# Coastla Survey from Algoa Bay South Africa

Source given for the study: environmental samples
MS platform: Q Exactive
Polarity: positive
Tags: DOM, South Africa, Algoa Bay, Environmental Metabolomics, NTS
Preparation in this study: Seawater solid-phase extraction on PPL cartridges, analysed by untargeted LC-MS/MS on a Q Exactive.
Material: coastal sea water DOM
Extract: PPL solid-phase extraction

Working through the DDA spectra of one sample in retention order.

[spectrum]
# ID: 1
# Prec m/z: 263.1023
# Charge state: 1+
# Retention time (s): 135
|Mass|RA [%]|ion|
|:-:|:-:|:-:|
|93.071|3|C7H9+ (C6H6N2O4 lost)|
|99.045|3|C5H7O2+ (C8H8N2O2 lost)|
|130.050|5|C5H8NO3+ (C8H7NO lost)|
|134.096|4|C9H12N+ (C4H3NO4 lost)|
|175.112|3|C12H15O+ (CN2O3 lost)|
|177.103|12|C10H13N2O+ (C3H2O3 lost)|
|201.103|3|C12H13N2O+ (CH2O3 lost)|
|203.081|16|C11H11N2O2+ (C2H4O2 lost)|
|217.097|5|C12H13N2O2+ (CH2O2 lost)|
|219.113|14|C12H15N2O2+ (CO2 lost)|
|245.092|27|C13H13N2O3+ (H2O lost)|
|245.128|12||
|246.113|8||
|263.103|100|C13H15N2O4+ precursor|
Assignment: Ion formula C13H15N2O4+; adduct and structure open.

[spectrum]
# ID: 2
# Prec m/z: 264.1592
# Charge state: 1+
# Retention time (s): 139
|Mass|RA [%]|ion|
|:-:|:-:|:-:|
|105.070|4|C8H9+ (C7H13NO3 lost)|
|122.097|9|C8H12N+ (C7H10O3 lost)|
|140.107|2|C8H14NO+ (C7H8O2 lost)|
|142.086|2|C7H12NO2+ (C8H10O lost)|
|162.091|3|C10H12NO+ (C5H10O2 lost)|
|202.122|2||
|203.106|3|C13H15O2+ (C2H7NO lost)|
|204.101|6||
|206.118|2|C12H16NO2+ (C3H6O lost)|
|218.154|9|C14H20NO+ (CH2O2 lost)|
|221.117|2|C13H17O3+ (C2H5N lost)|
|232.119|3||
|246.149|16|C15H20NO2+ (H2O lost)|
|264.160|100|C15H22NO3+ precursor|
Assignment: Likely formula C15H21NO3 ([M+H]+, ion C15H22NO3+).

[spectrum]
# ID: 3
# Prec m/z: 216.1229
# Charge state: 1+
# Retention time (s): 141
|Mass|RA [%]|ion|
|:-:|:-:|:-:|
|98.060|100|C5H8NO+ (C5H10O3 lost)|
|112.076|13|C6H10NO+ (C4H8O3 lost)|
|113.060|38|C6H9O2+ (C4H9NO2 lost)|
|124.076|25|C7H10NO+ (C3H8O3 lost)|
|125.060|35|C7H9O2+ (C3H9NO2 lost)|
|140.071|71|C7H10NO2+ (C3H8O2 lost)|
|142.086|29|C7H12NO2+ (C3H6O2 lost)|
|144.102|15|C7H14NO2+ (C3H4O2 lost)|
|145.076|63||
|156.102|58|C8H14NO2+ (C2H4O2 lost)|
|166.086|21|C9H12NO2+ (CH6O2 lost)|
|172.097|13|C8H14NO3+ (C2H4O lost)|
|184.097|22|C9H14NO3+ (CH4O lost)|
|216.120|34||
Assignment: Ion formula C10H18NO4+; adduct and structure open.

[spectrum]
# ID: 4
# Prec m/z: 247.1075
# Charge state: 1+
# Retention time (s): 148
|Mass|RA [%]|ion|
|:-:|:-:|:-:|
|86.097|7||
|101.071|3|C4H9N2O+ (C9H6O2 lost)|
|124.087|2||
|134.081|4||
|160.076|3|C10H10NO+ (C3H5NO2 lost)|
|174.079|4|C10H10N2O+•|
|187.088|3|C11H11N2O+ (C2H4O2 lost)|
|201.103|7|C12H13N2O+ (CH2O2 lost)|
|201.127|2||
|203.081|3||
|229.064|4||
|229.097|42|C13H13N2O2+ (H2O lost)|
|229.120|2||
|247.107|100|C13H15N2O3+ precursor|
Assignment: Ion formula C13H15N2O3+; adduct and structure open.

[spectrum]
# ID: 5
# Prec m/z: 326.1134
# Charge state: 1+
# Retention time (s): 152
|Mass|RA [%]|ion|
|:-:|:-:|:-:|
|219.091|9|C15H11N2+ (C2H5NO4 lost)|
|220.098|3||
|247.086|8||
|250.074|6||
|265.097|38|C16H13N2O2+ (CH3NO2 lost)|
|291.076|16|C17H11N2O3+ (H2O + NH3 lost)|
|308.158|3||
|309.087|100|C17H13N2O4+ (NH3 lost)|
|326.112|4|C17H16N3O4+ precursor|
Assignment: Best ion formula, uncertain: C17H16N3O4+.

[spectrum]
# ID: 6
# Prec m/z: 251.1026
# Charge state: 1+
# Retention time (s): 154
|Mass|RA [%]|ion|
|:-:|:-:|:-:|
|88.040|23|C3H6NO2+ (C9H9NO2 lost)|
|146.060|100|C9H8NO+ (C3H7NO3 lost)|
|215.082|4|C12H11N2O2+ (2 H2O lost)|
|219.077|2||
|233.092|4|C12H13N2O3+ (H2O lost)|
|233.128|8||
|251.103|14|C12H15N2O4+ precursor|
Assignment: Likely formula C12H14N2O4 ([M+H]+, ion C12H15N2O4+).
Candidates for C12H14N2O4 [M+H]+, with the chance of each: COC(=O)C(N)CC1(O)C(=O)Nc2ccccc21 (in silico) 0.10; not listed 0.90

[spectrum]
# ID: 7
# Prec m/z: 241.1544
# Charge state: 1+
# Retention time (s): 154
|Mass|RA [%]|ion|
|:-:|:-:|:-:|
|84.045|4|C4H6NO+ (C8H15NO2 lost)|
|119.061|3|C7H7N2+ (C5H14O3 lost)|
|125.107|5|C7H13N2+ (C5H8O3 lost)|
|135.080|4||
|137.096|4|C9H13O+ (C3H8N2O2 lost)|
|139.076|5|C8H11O2+ (C4H10N2O lost)|
|154.123|6|C9H16NO+ (C3H5NO2 lost)|
|161.071|28|C9H9N2O+ (C3H12O2 lost)|
|181.098|4|C9H13N2O2+ (C3H8O lost)|
|195.149|18|C11H19N2O+ (CH2O2 lost)|
|223.108|5||
|223.146|5||
|224.091|3||
|241.155|100|C12H21N2O3+ precursor|
Assignment: Ion formula C12H21N2O3+; adduct and structure open.

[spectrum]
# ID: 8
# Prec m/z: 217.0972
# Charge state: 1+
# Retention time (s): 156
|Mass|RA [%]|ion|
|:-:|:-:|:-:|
|130.065|18|C9H8N+ (C3H5NO2 lost)|
|146.060|12|C9H8NO+ (C3H5NO lost)|
|157.076|6|C10H9N2+ (C2H4O2 lost)|
|158.060|100|C10H8NO+ (C2H5NO lost)|
|160.076|2||
|175.087|7|C10H11N2O+ (C2H2O lost)|
|199.087|4|C12H11N2O+ (H2O lost)|
|217.098|21|C12H13N2O2+ precursor|
Assignment: Ion formula C12H13N2O2+; adduct and structure open.

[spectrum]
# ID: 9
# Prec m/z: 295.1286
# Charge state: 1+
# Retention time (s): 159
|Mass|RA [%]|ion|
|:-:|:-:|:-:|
|120.081|10|C8H10N+ (C6H9NO5 lost)|
|147.081|5|C10H11O+ (C4H8N2O4 lost)|
|207.113|6|C11H15N2O2+ (C3H4O3 lost)|
|232.096|6||
|233.129|10|C13H17N2O2+ (CH2O3 lost)|
|245.129|6||
|249.124|8|C13H17N2O3+ (CH2O2 lost)|
|251.139|9|C13H19N2O3+ (CO2 lost)|
|263.103|9|C13H15N2O4+ (CH4O lost)|
|263.139|6||
|277.118|25|C14H17N2O4+ (H2O lost)|
|277.155|17||
|278.103|16|C14H16NO5+ (NH3 lost)|
|295.130|100|C14H19N2O5+ precursor|
Assignment: Ion formula C14H19N2O5+; adduct and structure open.

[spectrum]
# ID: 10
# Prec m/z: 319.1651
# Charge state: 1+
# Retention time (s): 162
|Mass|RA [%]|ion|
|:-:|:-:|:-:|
|84.045|23|C4H6NO+|
|98.061|2|C5H8NO+|
|116.071|17|C5H10NO2+|
|144.066|26|C6H10NO3+ (C11H13NO lost)|
|158.081|6|C7H12NO3+ (C10H11NO lost)|
|159.065|5|C7H11O4+ (C10H12N2 lost)|
|176.092|23|C7H14NO4+ (C10H9N lost)|
|182.081|2|C9H12NO3+ (C8H11NO lost)|
|242.101|2||
|283.144|5|C17H19N2O2+ (2 H2O lost)|
|287.103|2||
|301.119|7||
|301.154|8|C17H21N2O3+ (H2O lost)|
|319.166|100|C17H23N2O4+ precursor|
Assignment: Best ion formula, uncertain: C17H23N2O4+.

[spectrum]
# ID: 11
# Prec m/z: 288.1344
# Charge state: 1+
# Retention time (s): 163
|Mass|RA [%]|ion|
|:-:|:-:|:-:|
|85.065|3||
|91.055|8|C7H7+ (C8H11N3O3 lost)|
|109.076|11|C6H9N2+ (C9H9NO3 lost)|
|124.087|100|C6H10N3+ (C9H8O3 lost)|
|170.092|48|C7H12N3O2+ (C8H6O lost)|
|208.169|3||
|235.096|3||
|242.129|26|C14H16N3O+ (CH2O2 lost)|
|244.073|2||
|253.107|3||
|270.086|2||
|270.123|6||
|271.117|3||
|288.132|58|C15H18N3O3+ precursor|
Assignment: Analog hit: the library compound | O=C(Cc1ccccc1)NC(Cc1cnc[nH]1)C(=O)O | [M+H]+ | delta +14.0157 | +CH2. (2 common, 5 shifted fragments) So [M+H]+ of C15H17N3O3. Probably one more CH2 (methylated form or homolog); the site is not known. The scaffold is a hypothesis.

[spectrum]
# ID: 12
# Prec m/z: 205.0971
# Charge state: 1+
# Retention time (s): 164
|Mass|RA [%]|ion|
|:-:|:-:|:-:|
|85.029|4|C4H5O2+ (C7H8N2 lost)|
|95.061|3|C5H7N2+ (C6H6O2 lost)|
|145.076|7|C9H9N2+ (C2H4O2 lost)|
|145.101|4||
|146.060|12|C9H8NO+ (C2H5NO lost)|
|159.080|3||
|159.092|4|C10H11N2+ (CH2O2 lost)|
|159.117|4||
|160.076|3|C10H10NO+ (CH3NO lost)|
|173.071|6|C10H9N2O+ (CH4O lost)|
|177.103|4|C10H13N2O+ (CO lost)|
|187.087|8|C11H11N2O+ (H2O lost)|
|188.071|14|C11H10NO2+ (NH3 lost)|
|205.097|100|C11H13N2O2+ precursor|
Assignment: Likely formula C11H12N2O2 ([M+H]+, ion C11H13N2O2+).
Candidates for C11H12N2O2 [M+H]+, with the chance of each: Tryptophan, NC(Cc1c[nH]c2ccccc12)C(=O)O 0.34; not listed 0.66

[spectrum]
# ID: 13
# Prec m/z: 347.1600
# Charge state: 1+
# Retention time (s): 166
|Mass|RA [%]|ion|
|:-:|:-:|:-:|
|83.050|1|C5H7O+|
|84.045|1|C4H6NO+|
|98.061|1|C5H8NO+|
|110.060|1|C6H8NO+|
|112.076|1|C6H10NO+|
|128.071|1|C6H10NO2+|
|283.135|1||
|285.160|8|C17H21N2O2+ (CH2O3 lost)|
|303.134|1|C16H19N2O4+ (C2H4O lost)|
|303.171|2|C17H23N2O3+ (CO2 lost)|
|329.115|2||
|329.150|16|C18H21N2O4+ (H2O lost)|
|330.105|1||
|347.161|100|C18H23N2O5+ precursor|
Assignment: Likely formula C18H22N2O5 ([M+H]+, ion C18H23N2O5+).

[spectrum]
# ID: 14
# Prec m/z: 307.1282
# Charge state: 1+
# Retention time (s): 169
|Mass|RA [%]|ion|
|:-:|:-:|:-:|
|83.050|2|C5H7O+|
|85.029|3|C4H5O2+|
|165.114|3||
|189.103|4|C11H13N2O+ (C4H6O4 lost)|
|243.112|2||
|245.128|6|C14H17N2O2+ (CH2O3 lost)|
|247.107|5|C13H15N2O3+ (C2H4O2 lost)|
|261.124|4|C14H17N2O3+ (CH2O2 lost)|
|263.140|4|C14H19N2O3+ (CO2 lost)|
|275.101|4||
|289.119|17|C15H17N2O4+ (H2O lost)|
|289.155|7||
|290.106|4||
|307.129|100|C15H19N2O5+ precursor|
Assignment: Ion formula C15H19N2O5+; adduct and structure open.

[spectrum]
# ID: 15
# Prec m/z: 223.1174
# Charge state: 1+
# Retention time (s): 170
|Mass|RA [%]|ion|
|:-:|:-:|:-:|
|87.045|7|C4H7O2+ (C5H12O4 lost)|
|89.060|6|C4H9O2+ (C5H10O4 lost)|
|103.039|4||
|117.055|100|C5H9O3+ (C4H10O3 lost)|
|163.097|3||
|205.098|2||
Assignment: Likely formula C9H18O6 ([M+H]+, ion C9H19O6+).
Candidates for C9H18O6 [M+H]+, with the chance of each: methyl 2-[2-[2-(2-hydroxyethoxy)ethoxy]ethoxy]acetate, COC(=O)COCCOCCOCCO 0.22; 2-[2-(2-hydroxyethoxy)ethoxy]ethyl 2-methoxyacetate, COCC(=O)OCCOCCOCCO 0.12; not listed 0.66

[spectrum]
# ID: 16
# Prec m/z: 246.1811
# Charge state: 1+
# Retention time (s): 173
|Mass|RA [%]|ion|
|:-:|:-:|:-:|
|99.045|1|C5H7O2+ (C6H17N3O lost)|
|107.086|1|C8H11+ (C3H13N3O3 lost)|
|109.102|3|C8H13+ (C3H11N3O3 lost)|
|126.055|2|C6H8NO2+ (C5H16N2O lost)|
|139.112|2|C9H15O+ (C2H9N3O2 lost)|
|151.112|5|C10H15O+ (CH9N3O2 lost)|
|168.138|2|C10H18NO+ (CH6N2O2 lost)|
|169.122|2|C10H17O2+ (CH7N3O lost)|
|201.065|1||
|210.160|5|C11H20N3O+ (2 H2O lost)|
|211.096|2||
|228.067|2||
|228.171|7|C11H22N3O2+ (H2O lost)|
|246.182|100|C11H24N3O3+ precursor|
Assignment: Best ion formula, uncertain: C11H24N3O3+. Another ion of the same compound would help confirm this.

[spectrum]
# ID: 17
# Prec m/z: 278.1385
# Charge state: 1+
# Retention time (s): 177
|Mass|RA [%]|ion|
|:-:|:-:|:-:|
|119.086|3|C9H11+ (C6H9NO4 lost)|
|122.097|5|C8H12N+ (C7H8O4 lost)|
|160.112|3|C11H14N+ (C4H6O4 lost)|
|176.106|3||
|204.102|54|C12H14NO2+ (C3H6O2 lost)|
|218.082|3|C12H12NO3+ (C3H8O lost)|
|218.116|6||
|232.132|4||
|232.170|6||
|260.103|3||
|260.131|7||
|260.165|12||
|261.124|3||
|278.141|100|C15H20NO4+ precursor|
Assignment: Ion formula C15H20NO4+; adduct and structure open.

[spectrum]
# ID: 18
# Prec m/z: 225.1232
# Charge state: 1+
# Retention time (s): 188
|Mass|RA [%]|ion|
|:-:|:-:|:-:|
|111.092|11|C6H11N2+ (C5H6O3 lost)|
|122.060|21|C7H8NO+ (C4H9NO2 lost)|
|124.076|14|C7H10NO+ (C4H7NO2 lost)|
|137.107|6|C8H13N2+ (C3H4O3 lost)|
|139.086|12|C7H11N2O+ (C4H6O2 lost)|
|153.102|5|C8H13N2O+ (C3H4O2 lost)|
|155.118|14|C8H15N2O+ (C3H2O2 lost)|
|165.090|6||
|165.102|11|C9H13N2O+ (C2H4O2 lost)|
|181.097|100|C9H13N2O2+ (C2H4O lost)|
|197.128|15|C10H17N2O2+ (CO lost)|
|207.115|17||
|208.060|6||
|225.124|57|C11H17N2O3+ precursor|
Assignment: Likely formula C11H16N2O3 ([M+H]+, ion C11H17N2O3+).

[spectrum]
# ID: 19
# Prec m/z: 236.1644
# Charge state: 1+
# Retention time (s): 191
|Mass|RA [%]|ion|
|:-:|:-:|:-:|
|107.086|3|C8H11+ (C6H11NO2 lost)|
|136.062|8||
|159.081|3|C11H11O+ (C3H11NO lost)|
|159.116|5||
|163.075|3|C10H11O2+ (C4H11N lost)|
|163.112|3|C11H15O+ (C3H7NO lost)|
|177.127|3|C12H17O+ (C2H5NO lost)|
|187.112|10||
|190.084|4||
|205.122|28|C13H17O2+ (CH5N lost)|
|218.079|6||
|218.115|10||
|218.155|4|C14H20NO+ (H2O lost)|
|236.165|100|C14H22NO2+ precursor|
Assignment: Ion formula C14H22NO2+; adduct and structure open.

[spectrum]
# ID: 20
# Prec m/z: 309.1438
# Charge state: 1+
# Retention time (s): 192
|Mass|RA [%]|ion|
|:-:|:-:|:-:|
|84.081|8|C5H10N+|
|123.080|17||
|126.092|11|C7H12NO+ (C8H9NO4 lost)|
|203.105|7||
|245.128|10||
|246.113|8|C14H16NO3+ (CH5NO2 lost)|
|259.108|8|C14H15N2O3+ (CH6O2 lost)|
|264.125|8||
|273.120|11||
|277.119|18|C14H17N2O4+ (CH4O lost)|
|291.134|47|C15H19N2O4+ (H2O lost)|
|291.171|16||
|292.120|12|C15H18NO5+ (NH3 lost)|
|309.145|100|C15H21N2O5+ precursor|
Assignment: Ion formula C15H21N2O5+; adduct and structure open.

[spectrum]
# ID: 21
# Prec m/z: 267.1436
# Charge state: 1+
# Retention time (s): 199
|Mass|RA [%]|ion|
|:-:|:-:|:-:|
|87.045|4|C4H7O2+ (C7H16O5 lost)|
|89.060|21|C4H9O2+ (C7H14O5 lost)|
|97.065|3||
|117.055|100|C5H9O3+ (C6H14O4 lost)|
|119.086|3||
|133.086|13||
|133.101|3||
|161.096|6||
|189.089|3||
|203.106|4||
|231.099|4||
|235.107|4||
|249.122|6||
|249.154|3||
Assignment: Likely formula C11H22O7 ([M+H]+, ion C11H23O7+). Likely class: Carboxylic acids and derivatives.

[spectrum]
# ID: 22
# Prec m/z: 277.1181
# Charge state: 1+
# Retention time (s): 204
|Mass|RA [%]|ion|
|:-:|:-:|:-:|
|144.081|3|C10H10N+ (C4H7NO4 lost)|
|147.081|2|C10H11O+ (C4H6N2O3 lost)|
|187.124|4||
|189.091|2|C12H13O2+ (C2H4N2O2 lost)|
|217.097|4|C12H13N2O2+ (C2H4O2 lost)|
|231.115|13||
|232.096|2||
|245.093|3|C13H13N2O3+ (CH4O lost)|
|245.128|2||
|259.066|2||
|259.109|33|C14H15N2O3+ (H2O lost)|
|259.145|5||
|260.090|2||
|277.119|100|C14H17N2O4+ precursor|
Assignment: Ion formula C14H17N2O4+; adduct and structure open.

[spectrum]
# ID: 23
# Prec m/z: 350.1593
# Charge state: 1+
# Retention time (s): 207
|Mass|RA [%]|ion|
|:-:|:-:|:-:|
|79.055|9|C6H7+|
|81.070|42|C6H9+|
|109.065|41|C7H9O+|
|146.060|9|C9H8NO+|
|206.081|10|C11H12NO3+ (C7H12O3 lost)|
|224.092|39|C11H14NO4+ (C7H10O2 lost)|
|244.133|6||
|254.117|7||
|286.144|9|C17H20NO3+ (CH2O2 + H2O lost)|
|288.159|7|C17H22NO3+ (CH2O3 lost)|
|304.155|23|C17H22NO4+ (CH2O2 lost)|
|314.140|12|C18H20NO4+ (2 H2O lost)|
|332.150|100|C18H22NO5+ (H2O lost)|
|350.162|99|C18H24NO6+ precursor|
Assignment: Ion formula C18H24NO6+; adduct and structure open.

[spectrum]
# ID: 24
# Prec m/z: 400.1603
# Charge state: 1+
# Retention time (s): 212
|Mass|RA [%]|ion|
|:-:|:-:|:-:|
|231.101|19||
|291.123|24|C16H19O5+ (C2H7NO4 lost)|
|301.107|26|C17H17O5+ (CH9NO4 lost)|
|301.143|31||
|319.118|45|C17H19O6+ (CH7NO3 lost)|
|319.154|26||
|329.138|24||
|337.128|52|C17H21O7+ (CH5NO2 lost)|
|347.112|44|C18H19O7+ (2 H2O + NH3 lost)|
|347.149|54||
|365.123|100|C18H21O8+ (H2O + NH3 lost)|
|365.161|51||
|383.134|91|C18H23O9+ (NH3 lost)|
|383.171|19||
Assignment: Likely formula C18H22O9 ([M+NH4]+, ion C18H26NO9+).

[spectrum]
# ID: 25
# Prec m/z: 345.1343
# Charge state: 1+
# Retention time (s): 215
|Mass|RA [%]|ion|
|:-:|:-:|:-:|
|120.081|2|C8H10N+|
|245.071|4|C16H9N2O+ (C4H8N2O lost)|
|273.089|4||
|274.097|31|C17H12N3O+ (C3H5NO lost)|
|275.105|4|C17H13N3O+•|
|286.098|1|C18H12N3O+ (C2H5NO lost)|
|288.113|3|C18H14N3O+ (C2H3NO lost)|
|300.113|18|C19H14N3O+ (CH3NO lost)|
|302.128|7|C19H16N3O+ (HNCO lost)|
|316.108|2|C19H14N3O2+ (CH3N lost)|
|317.140|2|C19H17N4O+ (CO lost)|
|327.132|3||
|328.108|5|C20H14N3O2+ (NH3 lost)|
|345.135|100|C20H17N4O2+ precursor|
Assignment: Ion formula C20H17N4O2+; adduct and structure open.

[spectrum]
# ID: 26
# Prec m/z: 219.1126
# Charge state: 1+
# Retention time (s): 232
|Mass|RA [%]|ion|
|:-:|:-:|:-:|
|131.086|3||
|132.044|3||
|132.081|8|C9H10N+ (C3H5NO2 lost)|
|144.081|6|C10H10N+ (C2H5NO2 lost)|
|145.101|4||
|159.092|66|C10H11N2+ (C2H4O2 lost)|
|159.115|5||
|160.076|100|C10H10NO+ (C2H5NO lost)|
|173.095|4||
|177.102|34|C10H13N2O+ (C2H2O lost)|
|188.070|26|C11H10NO2+ (CH5N lost)|
|191.120|6||
|201.103|17|C12H13N2O+ (H2O lost)|
|219.114|41|C12H15N2O2+ precursor|
Assignment: Likely formula C12H14N2O2 ([M+H]+, ion C12H15N2O2+). Likely class: Indoles and derivatives.
Candidates for C12H14N2O2 [M+H]+, with the chance of each: N-Acetylserotonin, CC(=O)NCCc1c[nH]c2ccc(O)cc12 0.11; 3a-acetoxyl-1,2,3,3a,8,8a-hexahydropyrrolo-[2,3-b]indol, CC(=O)OC12CCNC1Nc1ccccc12 0.03; not listed 0.86

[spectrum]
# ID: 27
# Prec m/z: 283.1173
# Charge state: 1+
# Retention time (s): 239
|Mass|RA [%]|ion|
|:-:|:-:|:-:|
|109.065|9|C7H9O+ (C7H10O5 lost)|
|137.060|12|C8H9O2+ (C6H10O4 lost)|
|149.060|8|C9H9O2+ (C5H10O4 lost)|
|165.055|17|C9H9O3+ (C5H10O3 lost)|
|177.091|21|C11H13O2+ (C3H6O4 lost)|
|191.106|11|C12H15O2+ (C2H4O4 lost)|
|193.050|27|C10H9O4+ (C4H10O2 lost)|
|195.102|54|C11H15O3+ (C3H4O3 lost)|
|205.086|7|C12H13O3+ (C2H6O3 lost)|
|209.117|19|C12H17O3+ (C2H2O3 lost)|
|211.060|100|C10H11O5+ (C4H8O lost)|
|219.101|11|C13H15O3+ (CH2O2 + H2O lost)|
|237.112|29||
|283.117|54|C14H19O6+ precursor|
Assignment: Ion formula C14H19O6+; adduct and structure open.
Candidates for C14H18O6 [M+H]+, with the chance of each: CC1CCC2C(=O)C(=O)OC3OC4(C)CCC1C32OO4 0.10; not listed 0.90

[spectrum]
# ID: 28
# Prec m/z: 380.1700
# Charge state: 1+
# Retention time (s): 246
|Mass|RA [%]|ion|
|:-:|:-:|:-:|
|79.055|7|C6H7+|
|93.070|11|C7H9+|
|299.129|14|C18H19O4+ (CH7NO3 lost)|
|316.157|8||
|317.140|10|C18H21O5+ (CH5NO2 lost)|
|326.141|11|C19H20NO4+ (3 H2O lost)|
|327.123|9|C19H19O5+ (2 H2O + NH3 lost)|
|344.151|15|C19H22NO5+ (2 H2O lost)|
|345.134|24|C19H21O6+ (H2O + NH3 lost)|
|362.123|9||
|362.161|100|C19H24NO6+ (H2O lost)|
|363.107|8||
|363.146|23|C19H23O7+ (NH3 lost)|
|380.174|48|C19H26NO7+ precursor|
Assignment: Ion formula C19H26NO7+; adduct and structure open.

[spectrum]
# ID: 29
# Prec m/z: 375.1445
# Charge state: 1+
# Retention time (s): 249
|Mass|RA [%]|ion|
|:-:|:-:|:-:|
|224.082|4||
|272.082|26||
|273.089|13||
|286.097|4||
|298.098|8||
|300.113|9||
|304.107|3||
|314.092|3||
|315.126|3||
|326.092|2||
|329.145|2||
|343.119|100|C19H19O6+ (CH4O lost)|
|357.138|8||
|357.179|2||
Assignment: Ion formula C20H23O7+; adduct and structure open. Possibly formed in the source.

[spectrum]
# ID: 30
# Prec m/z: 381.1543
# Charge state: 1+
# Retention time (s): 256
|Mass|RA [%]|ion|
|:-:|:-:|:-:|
|157.101|22||
|173.096|22||
|187.111|21||
|215.107|25|C14H15O2+ (C5H10O6 lost)|
|229.122|25|C15H17O2+ (C4H8O6 lost)|
|257.118|21|C16H17O3+ (C3H8O5 lost)|
|271.133|23|C17H19O3+ (C2H6O5 lost)|
|299.128|24|C18H19O4+ (CH6O4 lost)|
|317.139|36|C18H21O5+ (CH2O2 + H2O lost)|
|335.150|39|C18H23O6+ (CH2O2 lost)|
|345.134|34|C19H21O6+ (2 H2O lost)|
|363.145|58|C19H23O7+ (H2O lost)|
|364.141|40||
|381.155|100|C19H25O8+ precursor|
Assignment: Ion formula C19H25O8+; adduct and structure open.

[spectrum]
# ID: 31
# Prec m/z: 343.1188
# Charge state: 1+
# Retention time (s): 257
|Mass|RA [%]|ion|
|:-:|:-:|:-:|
|130.065|9|C9H8N+|
|207.055|3||
|259.073|3||
|272.081|20|C17H10N3O+ (C3H5NO lost)|
|273.089|99|C17H11N3O+•|
|283.085|2||
|285.089|8||
|286.098|3||
|298.097|5||
|300.113|69|C19H14N3O+ (HNCO lost)|
|314.092|8|C19H12N3O2+ (CH3N lost)|
|315.124|2||
|326.093|3||
|343.119|100|C20H15N4O2+ precursor|
Assignment: Likely formula C20H14N4O2 ([M+H]+, ion C20H15N4O2+).

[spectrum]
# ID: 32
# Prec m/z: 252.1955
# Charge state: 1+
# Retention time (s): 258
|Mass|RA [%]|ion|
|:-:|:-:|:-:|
|119.086|3|C9H11+ (C6H15NO2 lost)|
|133.101|3||
|147.117|2|C11H15+ (C4H11NO2 lost)|
|163.148|3|C12H19+ (C3H7NO2 lost)|
|174.100|2||
|177.164|3|C13H21+ (C2H5NO2 lost)|
|189.164|4|C14H21+ (CH5NO2 lost)|
|192.101|2||
|205.159|2|C14H21O+ (CH5NO lost)|
|206.190|12|C14H24N+ (CH2O2 lost)|
|220.096|3||
|234.112|2||
|234.185|12|C15H24NO+ (H2O lost)|
|252.196|100|C15H26NO2+ precursor|
Assignment: Ion formula C15H26NO2+; adduct and structure open.

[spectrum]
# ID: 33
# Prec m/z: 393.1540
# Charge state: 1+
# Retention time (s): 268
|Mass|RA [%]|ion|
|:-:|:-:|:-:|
|109.065|14|C7H9O+|
|199.111|14|C14H15O+ (C6H10O7 lost)|
|241.122|14|C16H17O2+ (C4H8O6 lost)|
|269.117|17|C17H17O3+ (C3H8O5 lost)|
|283.133|15|C18H19O3+ (C2H6O5 lost)|
|287.128|14|C17H19O4+ (C3H6O4 lost)|
|311.128|17|C19H19O4+ (CH6O4 lost)|
|329.139|23|C19H21O5+ (CH2O2 + H2O lost)|
|347.151|27|C19H23O6+ (CH2O2 lost)|
|357.132|19||
|375.144|42|C20H23O7+ (H2O lost)|
|375.185|14||
|376.141|16||
|393.157|100|C20H25O8+ precursor|
Assignment: Ion formula C20H25O8+; adduct and structure open.
